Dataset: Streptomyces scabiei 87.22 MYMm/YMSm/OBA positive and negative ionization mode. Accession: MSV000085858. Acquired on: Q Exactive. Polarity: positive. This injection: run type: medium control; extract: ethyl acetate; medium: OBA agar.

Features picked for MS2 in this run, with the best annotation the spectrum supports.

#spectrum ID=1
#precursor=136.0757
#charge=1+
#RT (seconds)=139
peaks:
91.0547 | 1000 = C7H7+
136.0756 | 519 = C8H10NO+ (precursor)
81.0454 | 153
125.9613 | 122
72.9378 | 120
90.9482 | 111
108.0565 | 68
126.0548 | 68
109.0400 | 65
119.0356 | 60
108.9586 | 59
117.9596 | 45
71.9299 | 44
76.9336 | 42
END
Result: Composition C8H10NO+; not identified further.

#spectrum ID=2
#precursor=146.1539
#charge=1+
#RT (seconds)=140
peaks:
146.1540 | 1000 = C8H20NO+ (precursor)
86.0970 | 855 = C5H12N+
118.0654 | 388
116.0055 | 278
128.1435 | 245 = C8H18N+
118.9675 | 162
86.0041 | 92
86.0607 | 87
107.0004 | 71
72.0815 | 52 = C4H10N+
128.0710 | 52
74.0971 | 49 = C4H12N+
90.9483 | 47
121.9665 | 46
END
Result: Ion C8H20NO+, likely [M+H]+ of C8H19NO; structure open.

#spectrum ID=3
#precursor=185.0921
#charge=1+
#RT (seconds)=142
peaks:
70.0658 | 1000 = C4H8N+
185.0922 | 875 = C8H13N2O3+ (precursor)
157.0972 | 330 = C7H13N2O2+
86.0970 | 188 = C5H12N+
139.0867 | 141 = C7H11N2O+
116.9724 | 127
167.0818 | 115 = C8H11N2O2+
86.0606 | 102 = C4H8NO+
125.0710 | 92 = C6H9N2O+
114.0553 | 90 = C5H8NO2+
117.9801 | 87
137.0712 | 70 = C7H9N2O+
98.0605 | 64 = C5H8NO+
88.9530 | 54
END
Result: Composition C8H13N2O3+; not identified further.
Ranked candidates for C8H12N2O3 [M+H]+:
  O=C1NC(CO)C(=O)N2CCCC12, p=0.16
  other, p=0.84

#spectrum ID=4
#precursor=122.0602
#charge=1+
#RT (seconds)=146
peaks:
122.0603 | 1000 = C7H8NO+ (precursor)
94.0656 | 40 = C6H8N+
97.0081 | 37
112.0396 | 27
105.0339 | 15 = C7H5O+
91.0547 | 10
79.0549 | 10 = C6H7+
96.0448 | 10 = C5H6NO+
81.0177 | 10
93.0579 | 10 = C6H7N+•
79.0184 | 9 = C5H3O+
95.0496 | 7 = C6H7O+
116.9665 | 6
78.9978 | 5
END
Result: Composition C7H8NO+; not identified further.

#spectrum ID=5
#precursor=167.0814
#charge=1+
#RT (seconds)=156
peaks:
167.0816 | 1000 = C8H11N2O2+ (precursor)
125.0711 | 943 = C6H9N2O+
83.0610 | 418 = C4H7N2+
121.1014 | 253
107.0860 | 244
84.9602 | 238
93.0705 | 192 = C7H9+
84.0451 | 188 = C4H6NO+
139.1226 | 178
149.0597 | 158
139.0866 | 151 = C7H11N2O+
121.0658 | 136
149.1075 | 129
126.0553 | 116 = C6H8NO2+
END
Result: Composition C8H11N2O2+; not identified further.

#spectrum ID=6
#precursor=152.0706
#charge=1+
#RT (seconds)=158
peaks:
152.0706 | 1000 = C8H10NO2+ (precursor)
110.0604 | 275 = C6H8NO+
107.0496 | 226 = C7H7O+
134.0602 | 209 = C8H8NO+
107.0859 | 123
135.0805 | 110
124.0760 | 94 = C7H10NO+
109.1017 | 93
95.0497 | 87 = C6H7O+
79.0549 | 55 = C6H7+
82.0659 | 54 = C5H8N+
106.0657 | 54 = C7H8N+
83.0497 | 53 = C5H7O+
135.0441 | 51 = C8H7O2+
END
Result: Composition C8H10NO2+; not identified further.

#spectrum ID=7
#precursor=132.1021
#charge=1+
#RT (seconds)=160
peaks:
86.0970 | 1000 = C5H12N+
72.9378 | 339
90.9482 | 274
113.9640 | 209
108.9587 | 111
125.9612 | 91
122.0194 | 74
126.9615 | 70
109.0049 | 61
71.9300 | 52
99.0038 | 43
107.9507 | 43
132.1017 | 41 = C6H14NO2+ (precursor)
86.0606 | 27
END
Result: Ion C6H14NO2+, likely [M+H]+ of C6H13NO2; structure open.
Ranked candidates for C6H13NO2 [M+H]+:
  Leucine, CC(C)CC(N)C(=O)O, p=0.34
  Isoleucine, CCC(C)C(N)C(=O)O, p=0.06
  other, p=0.60

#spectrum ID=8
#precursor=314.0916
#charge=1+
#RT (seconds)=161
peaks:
136.0619 | 1000 = C5H6N5+ protonated adenine
97.0289 | 580 = C5H5O2+
314.0914 | 130 = C11H16N5O4S+ (precursor)
164.0565 | 82 = C6H6N5O+
296.0807 | 45
143.0162 | 40 = C6H7O2S+
178.0726 | 39 = C7H8N5O+
179.0374 | 32
161.0267 | 22
END
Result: 5'-Deoxy-5'-(methylsulfinyl)adenosine, C11H15N5O4S, [M+H]+, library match (level 2). SMILES CS(=O)CC1OC(n2cnc3c(N)ncnc32)C(O)C1O. Belongs to Nucleosides, nucleotides, and analogues > 5'-deoxyribonucleosides.

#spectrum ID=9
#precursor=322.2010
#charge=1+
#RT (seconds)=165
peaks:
191.1066 | 1000 = C12H15O2+
163.1117 | 706 = C11H15O+
119.0858 | 534 = C9H11+
145.1011 | 477 = C11H13+
86.0970 | 178 = C5H12N+
91.0547 | 150 = C7H7+
117.0701 | 132 = C9H9+
121.1013 | 109 = C9H13+
135.1171 | 87 = C10H15+
93.0704 | 82 = C7H9+
105.0703 | 63 = C8H9+
276.1958 | 54 = C17H26NO2+
322.2019 | 49 = C18H28NO4+ (precursor)
147.1168 | 47 = C11H15+
END
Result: [M+H]+ of CFA-L-isoleucine (C18H27NO4); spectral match. CCC1C=C(C(=O)NC(C(=O)O)C(C)CC)C2CCC(=O)C2C1 The spectrum does not separate it from CCC1CC2C(=O)CCC2C(C(=O)N=C(C(=O)O)C(C)CC)C1.

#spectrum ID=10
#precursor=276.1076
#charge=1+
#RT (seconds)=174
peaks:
138.0550 | 1000 = C7H8NO2+
144.0656 | 237 = C6H10NO3+
126.0551 | 206 = C6H8NO2+
168.0656 | 142 = C8H10NO3+
96.0448 | 116 = C5H6NO+
186.0762 | 100 = C8H12NO4+
84.0450 | 78 = C4H6NO+
98.0605 | 78 = C5H8NO+
109.0288 | 42 = C6H5O2+
276.1074 | 34 = C11H18NO7+ (precursor)
97.0289 | 33
81.0342 | 24
END
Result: Composition C11H18NO7+; not identified further. Likely class: Organooxygen compounds.

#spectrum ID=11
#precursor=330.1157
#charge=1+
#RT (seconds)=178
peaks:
330.1161 | 1000 = C12H21NNaO8+ (precursor)
208.0581 | 463 = C8H11NNaO4+
298.0898 | 438 = C11H17NNaO7+
258.0948 | 179 = C9H17NNaO6+
113.0212 | 148 = C3H6NaO3+
83.0110 | 123 = C2H4NaO2+
226.0680 | 91
138.0549 | 82 = C7H8NO2+
136.0618 | 48
148.0368 | 42 = C6H7NNaO2+
240.0847 | 32 = C9H15NNaO5+
260.9458 | 18
96.0441 | 18
306.8706 | 17
END
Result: Ion C12H21NNaO8+, likely [M+Na]+ of C12H21NO8; structure open. Likely class: Organooxygen compounds.
Ranked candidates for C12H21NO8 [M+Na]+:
  COC1OC(CO)C(O)C(OC(C)C(=O)O)C1NC(C)=O, p=0.49
  other, p=0.51

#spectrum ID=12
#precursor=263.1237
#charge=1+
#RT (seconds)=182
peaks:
114.0553 | 1000 = C5H8NO2+
86.0608 | 119 = C4H8NO+
156.0657 | 102 = C7H10NO3+
245.1133 | 100 = C10H17N2O5+
70.0659 | 98 = C4H8N+
90.0557 | 87 = C3H8NO2+
113.0712 | 77 = C5H9N2O+
96.0449 | 77 = C5H6NO+
173.0919 | 70 = C7H13N2O3+
110.0604 | 51 = C6H8NO+
227.1030 | 47 = C10H15N2O4+
128.0708 | 46 = C6H10NO2+
164.9206 | 36
185.0924 | 33
END
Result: Composition C10H19N2O6+; not identified further. Likely class: Carboxylic acids and derivatives.
